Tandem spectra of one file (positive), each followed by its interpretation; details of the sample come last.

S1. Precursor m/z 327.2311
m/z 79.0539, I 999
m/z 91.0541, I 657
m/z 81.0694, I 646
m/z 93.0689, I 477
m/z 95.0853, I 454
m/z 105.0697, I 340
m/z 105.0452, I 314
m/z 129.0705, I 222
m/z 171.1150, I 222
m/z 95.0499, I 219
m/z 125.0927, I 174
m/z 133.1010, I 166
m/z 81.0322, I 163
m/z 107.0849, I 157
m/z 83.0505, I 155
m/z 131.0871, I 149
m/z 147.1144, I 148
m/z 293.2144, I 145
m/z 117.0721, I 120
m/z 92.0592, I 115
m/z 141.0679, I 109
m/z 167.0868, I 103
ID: Composition C22H31O2+; not identified further. RT = 3.5 min.
Fragment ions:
- 79.0539: C6H7+
- 81.0694: C6H9+
- 91.0541: C7H7+
- 93.0689: C7H9+
- 95.0499: C6H7O+
- 95.0853: C7H11+
- 105.0697: C8H9+
- 107.0849: C8H11+
- 129.0705: C10H9+
- 133.1010: C10H13+

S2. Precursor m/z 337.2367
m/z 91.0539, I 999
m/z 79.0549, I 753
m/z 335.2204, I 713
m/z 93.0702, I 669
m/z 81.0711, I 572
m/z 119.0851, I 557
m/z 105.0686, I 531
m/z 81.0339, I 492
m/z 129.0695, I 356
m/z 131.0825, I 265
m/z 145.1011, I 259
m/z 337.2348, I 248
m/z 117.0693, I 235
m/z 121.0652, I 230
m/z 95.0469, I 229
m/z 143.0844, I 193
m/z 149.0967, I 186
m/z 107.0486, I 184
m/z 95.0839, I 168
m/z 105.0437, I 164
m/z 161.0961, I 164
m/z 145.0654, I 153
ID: Composition C20H33O4+; not identified further. RT = 3.1 min.
Fragment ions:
- 79.0549: C6H7+
- 81.0339: C5H5O+
- 91.0539: C7H7+
- 93.0702: C7H9+
- 107.0486: C7H7O+
- 117.0693: C9H9+
- 119.0851: C9H11+
- 121.0652: C8H9O+
- 129.0695: C10H9+
- 143.0844: C11H11+
- 145.0654: C10H9O+
- 145.1011: C11H13+
- 149.0967: C10H13O+
- 161.0961: C11H13O+
- 337.2348: C20H33O4+ (precursor)

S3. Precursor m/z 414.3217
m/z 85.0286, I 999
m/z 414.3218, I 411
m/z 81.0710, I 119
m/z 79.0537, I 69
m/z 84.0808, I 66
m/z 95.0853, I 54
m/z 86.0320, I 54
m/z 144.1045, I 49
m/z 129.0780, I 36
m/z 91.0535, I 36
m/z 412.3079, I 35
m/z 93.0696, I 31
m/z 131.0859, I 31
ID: Ion formula probably C23H44NO5+. RT = 3.0 min.
Fragment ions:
- 79.0537: C6H7+
- 84.0808: C5H10N+
- 85.0286: C4H5O2+
- 95.0853: C7H11+
- 414.3218: C23H44NO5+ (precursor)

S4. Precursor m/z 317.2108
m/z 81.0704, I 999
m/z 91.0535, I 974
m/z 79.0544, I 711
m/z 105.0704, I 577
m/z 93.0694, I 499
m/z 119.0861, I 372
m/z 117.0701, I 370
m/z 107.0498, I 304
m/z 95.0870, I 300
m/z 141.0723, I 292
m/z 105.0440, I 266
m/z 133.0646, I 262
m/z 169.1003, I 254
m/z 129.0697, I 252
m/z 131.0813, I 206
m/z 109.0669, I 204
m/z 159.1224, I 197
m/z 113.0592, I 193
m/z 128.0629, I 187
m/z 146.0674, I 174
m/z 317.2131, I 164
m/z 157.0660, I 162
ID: Level 3: related to the [M+H]+ ion of Norethindrone, C#CC1(O)CCC2C3CCC4=CC(=O)CCC4C3CCC21C, with +H2O (+18.0106 Da). Ion formula C20H29O3+. The link is tentative. RT = 3.1 min.
Fragment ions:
- 79.0544: C6H7+
- 81.0704: C6H9+
- 91.0535: C7H7+
- 93.0694: C7H9+
- 105.0704: C8H9+
- 107.0498: C7H7O+
- 113.0592: C6H9O2+
- 117.0701: C9H9+
- 119.0861: C9H11+
- 129.0697: C10H9+
- 133.0646: C9H9O+
- 169.1003: C13H13+
- 317.2131: C20H29O3+ (precursor)

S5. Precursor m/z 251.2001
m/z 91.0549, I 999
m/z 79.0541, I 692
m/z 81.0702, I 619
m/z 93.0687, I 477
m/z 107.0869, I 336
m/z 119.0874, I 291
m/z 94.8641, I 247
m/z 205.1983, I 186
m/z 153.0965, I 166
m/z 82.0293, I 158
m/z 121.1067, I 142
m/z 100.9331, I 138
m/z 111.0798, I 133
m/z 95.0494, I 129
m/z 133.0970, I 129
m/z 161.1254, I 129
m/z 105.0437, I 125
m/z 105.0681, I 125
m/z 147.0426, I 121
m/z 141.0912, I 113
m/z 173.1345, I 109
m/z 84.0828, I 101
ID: Composition C16H27O2+; not identified further. RT = 3.4 min.
Fragment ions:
- 79.0541: C6H7+
- 81.0702: C6H9+
- 91.0549: C7H7+
- 93.0687: C7H9+
- 95.0494: C6H7O+
- 111.0798: C7H11O+
- 141.0912: C8H13O2+

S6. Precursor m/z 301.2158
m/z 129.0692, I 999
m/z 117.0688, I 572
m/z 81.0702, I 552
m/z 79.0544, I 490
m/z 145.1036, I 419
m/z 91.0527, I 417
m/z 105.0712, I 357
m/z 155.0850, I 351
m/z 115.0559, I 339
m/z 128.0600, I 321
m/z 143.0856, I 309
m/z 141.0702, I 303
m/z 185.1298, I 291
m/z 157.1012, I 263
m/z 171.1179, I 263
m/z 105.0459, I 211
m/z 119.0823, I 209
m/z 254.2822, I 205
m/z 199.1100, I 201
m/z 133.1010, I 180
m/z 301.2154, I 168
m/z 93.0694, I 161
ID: Composition C20H29O2+; not identified further. RT = 3.3 min.
Fragment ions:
- 79.0544: C6H7+
- 81.0702: C6H9+
- 93.0694: C7H9+
- 117.0688: C9H9+
- 129.0692: C10H9+
- 133.1010: C10H13+
- 141.0702: C11H9+
- 143.0856: C11H11+
- 155.0850: C12H11+
- 157.1012: C12H13+

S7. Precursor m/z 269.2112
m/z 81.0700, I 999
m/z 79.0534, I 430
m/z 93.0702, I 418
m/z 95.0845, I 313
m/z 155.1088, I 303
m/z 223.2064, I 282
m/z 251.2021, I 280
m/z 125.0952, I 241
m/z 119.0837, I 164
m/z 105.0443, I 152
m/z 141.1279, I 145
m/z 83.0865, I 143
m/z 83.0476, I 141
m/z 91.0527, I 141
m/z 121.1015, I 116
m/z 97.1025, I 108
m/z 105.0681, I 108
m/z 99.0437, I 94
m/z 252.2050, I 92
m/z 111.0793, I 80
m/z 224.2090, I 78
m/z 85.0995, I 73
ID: Composition C16H29O3+; not identified further. RT = 3.4 min.
Fragment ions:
- 79.0534: C6H7+
- 81.0700: C6H9+
- 93.0702: C7H9+
- 95.0845: C7H11+
- 99.0437: C5H7O2+
- 111.0793: C7H11O+
- 121.1015: C9H13+
- 125.0952: C8H13O+
- 141.1279: C9H17O+
- 223.2064: C15H27O+ (loss of CH2O2)

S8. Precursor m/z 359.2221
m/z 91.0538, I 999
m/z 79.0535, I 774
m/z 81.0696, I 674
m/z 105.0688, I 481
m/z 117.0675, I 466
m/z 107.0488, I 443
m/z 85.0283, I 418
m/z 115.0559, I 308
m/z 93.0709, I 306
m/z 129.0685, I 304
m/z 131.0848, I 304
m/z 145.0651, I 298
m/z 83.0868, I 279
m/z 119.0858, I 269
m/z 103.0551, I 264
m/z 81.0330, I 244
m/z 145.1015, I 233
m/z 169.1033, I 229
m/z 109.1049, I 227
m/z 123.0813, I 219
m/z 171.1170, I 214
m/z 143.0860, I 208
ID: Composition C22H31O4+; not identified further. RT = 3.0 min.
Fragment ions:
- 79.0535: C6H7+
- 81.0330: C5H5O+
- 81.0696: C6H9+
- 85.0283: C4H5O2+
- 91.0538: C7H7+
- 105.0688: C8H9+
- 107.0488: C7H7O+
- 119.0858: C9H11+
- 131.0848: C10H11+
- 143.0860: C11H11+
- 145.0651: C10H9O+
- 145.1015: C11H13+
- 171.1170: C13H15+

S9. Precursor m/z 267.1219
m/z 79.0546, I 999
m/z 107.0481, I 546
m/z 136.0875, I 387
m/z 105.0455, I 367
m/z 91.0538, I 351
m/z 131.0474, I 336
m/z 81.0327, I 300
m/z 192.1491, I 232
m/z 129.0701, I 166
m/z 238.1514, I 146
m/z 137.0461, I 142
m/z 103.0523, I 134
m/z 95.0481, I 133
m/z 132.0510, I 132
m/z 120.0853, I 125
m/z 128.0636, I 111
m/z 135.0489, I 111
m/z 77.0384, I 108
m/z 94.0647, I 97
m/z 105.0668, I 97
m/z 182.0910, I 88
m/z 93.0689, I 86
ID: Composition C14H19O5+; not identified further. RT = 2.4 min.
Fragment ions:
- 77.0384: C6H5+
- 79.0546: C6H7+
- 81.0327: C5H5O+
- 91.0538: C7H7+
- 93.0689: C7H9+
- 95.0481: C6H7O+
- 107.0481: C7H7O+
- 129.0701: C10H9+
- 136.0875: C9H12O+•

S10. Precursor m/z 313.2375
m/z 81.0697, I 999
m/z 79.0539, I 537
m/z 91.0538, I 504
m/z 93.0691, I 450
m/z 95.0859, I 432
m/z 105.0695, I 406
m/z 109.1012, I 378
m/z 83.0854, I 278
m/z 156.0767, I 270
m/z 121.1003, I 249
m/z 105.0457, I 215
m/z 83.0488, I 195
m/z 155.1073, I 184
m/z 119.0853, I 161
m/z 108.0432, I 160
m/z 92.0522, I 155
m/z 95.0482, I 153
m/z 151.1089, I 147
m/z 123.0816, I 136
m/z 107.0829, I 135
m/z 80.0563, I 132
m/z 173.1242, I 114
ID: Composition C18H33O4+; not identified further. RT = 3.2 min.
Fragment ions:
- 79.0539: C6H7+
- 81.0697: C6H9+
- 83.0488: C5H7O+
- 83.0854: C6H11+
- 91.0538: C7H7+
- 93.0691: C7H9+
- 95.0482: C6H7O+
- 95.0859: C7H11+
- 105.0695: C8H9+
- 109.1012: C8H13+
- 119.0853: C9H11+
- 121.1003: C9H13+
- 155.1073: C9H15O2+

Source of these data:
Organism or sample type: Mus musculus
Acquired on: maXis
Study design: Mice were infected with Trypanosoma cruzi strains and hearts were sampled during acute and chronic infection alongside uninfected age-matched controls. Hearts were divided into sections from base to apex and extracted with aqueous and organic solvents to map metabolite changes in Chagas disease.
Material: heart tissue
Health: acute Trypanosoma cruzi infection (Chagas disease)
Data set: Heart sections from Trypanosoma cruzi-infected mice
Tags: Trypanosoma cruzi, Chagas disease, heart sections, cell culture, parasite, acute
